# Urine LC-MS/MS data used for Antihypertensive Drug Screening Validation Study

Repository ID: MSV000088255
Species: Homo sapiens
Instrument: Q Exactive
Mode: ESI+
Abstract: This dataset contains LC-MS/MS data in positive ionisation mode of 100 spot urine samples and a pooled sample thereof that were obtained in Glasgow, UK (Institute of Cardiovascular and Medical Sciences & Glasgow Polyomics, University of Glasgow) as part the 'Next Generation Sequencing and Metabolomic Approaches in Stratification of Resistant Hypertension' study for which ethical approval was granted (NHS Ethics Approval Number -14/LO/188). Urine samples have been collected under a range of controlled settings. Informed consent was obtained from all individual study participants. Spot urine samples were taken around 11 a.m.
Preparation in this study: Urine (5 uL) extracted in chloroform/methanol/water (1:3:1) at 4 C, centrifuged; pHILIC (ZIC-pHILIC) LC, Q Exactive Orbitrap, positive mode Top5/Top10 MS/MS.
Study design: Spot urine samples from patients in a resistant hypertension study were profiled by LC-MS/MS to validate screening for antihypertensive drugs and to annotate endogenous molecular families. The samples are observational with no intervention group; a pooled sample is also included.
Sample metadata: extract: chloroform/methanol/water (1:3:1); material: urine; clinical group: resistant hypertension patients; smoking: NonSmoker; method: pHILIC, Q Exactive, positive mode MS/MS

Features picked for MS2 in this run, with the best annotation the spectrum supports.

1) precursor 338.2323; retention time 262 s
85.0286 / 100 C4H5O2+
338.2317 / 86 precursor
74.0964 / 62 C4H12N+
79.0538 / 15 C6H7+
135.1169 / 10 C10H15+
93.0700 / 9 C7H9+
279.1575 / 8
69.0699 / 8 C5H9+
53.0389 / 8 C4H5+
149.1334 / 8 C11H17+ (loss of C8H15NO4)
91.0543 / 7 C7H7+
83.0851 / 7 C6H11+
60.0809 / 6 C3H10N+
95.0864 / 6 C7H11+
177.1293 / 5
157.0496 / 5 C7H9O4+ (loss of C12H23N)
287.9046 / 5
319.7837 / 5
67.0544 / 5 C5H7+
55.0546 / 5 C4H7+
81.0696 / 4 C6H9+
acylcarnitine; CAR 12:3; C19H31NO4; [M+H]+. Double-bond position and branching are not determined.

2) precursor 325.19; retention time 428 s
325.1882 / 100 precursor
79.0539 / 12 C6H7+
81.0697 / 11 C6H9+
160.0755 / 10 C10H10NO+ (loss of C10H15NO)
172.0749 / 9 C11H10NO+ (loss of C9H15NO)
189.8798 / 9
278.8123 / 8
184.0751 / 6 C12H10NO+ (loss of C8H15NO)
307.1792 / 5
187.8830 / 5
186.0907 / 5 C12H12NO+ (loss of C8H13NO)
154.0648 / 4 C11H8N+ (loss of C9H17NO2)
301.8318 / 4
117.0571 / 4 C8H7N+•
53.0390 / 3 C4H5+
62.9294 / 3
198.0915 / 3 C13H12NO+ (loss of C7H13NO)
82.0653 / 3 C5H8N+
91.0543 / 3 C7H7+
80.0491 / 3 C5H6N+
253.1323 / 2
155.0725 / 2 C11H9N+•
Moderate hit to Quinidine, C=CC1CN2CCC1CC2C(O)c1ccnc2ccc(OC)cc12; C20H24N2O2 as [M+H]+. The formula is firmer than the structure.

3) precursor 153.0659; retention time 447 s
153.0667 / 100 precursor
126.0554 / 19 C6H8NO2+ (loss of HCN)
110.0598 / 16 C6H8NO+ (loss of HNCO)
92.0496 / 7 C6H6N+ (loss of CH3NO2)
96.0444 / 6 C5H6NO+ (loss of C2H3NO)
80.0491 / 4 C5H6N+ (loss of C2H3NO2)
108.0442 / 4 C6H6NO+ (loss of CH3NO)
53.0389 / 3 C4H5+ (loss of C3H4N2O2)
136.0393 / 3 C7H6NO2+ (loss of NH3)
122.0242 / 3 C6H4NO2+ (loss of CH5N)
67.0419 / 3
78.0337 / 3 C5H4N+ (loss of C2H5NO2)
65.0386 / 2 C5H5+ (loss of C2H4N2O2)
84.0444 / 2 C4H6NO+ (loss of C3H3NO)
135.0558 / 1 C7H7N2O+ (loss of H2O)
82.0652 / 1 C5H8N+ (loss of C2HNO2)
141.0416 / 1
95.0126 / 1 C5H3O2+ (loss of C2H6N2)
70.0287 / 1 C3H4NO+ (loss of C4H5NO)
95.0363 / 1
112.0993 / 1
113.9802 / 1
Formula only (level 4): C7H8N2O2, [M+H]+.

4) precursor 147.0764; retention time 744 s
84.0445 / 100 C4H6NO+ (loss of CH5NO2)
130.0501 / 39 C5H8NO3+ (loss of NH3)
123.9648 / 10
64.9275 / 10
56.0498 / 9 C3H6N+ (loss of C2H5NO3)
147.0768 / 3 precursor
102.0547 / 2 C4H8NO2+ (loss of CH3NO)
101.0703 / 2 C4H9N2O+ (loss of CH2O2)
C5H7NO3, seen as [M+NH4]+. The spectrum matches Pyroglutamic acid, O=C1CCC(C(=O)O)N1 (MSI level 2).
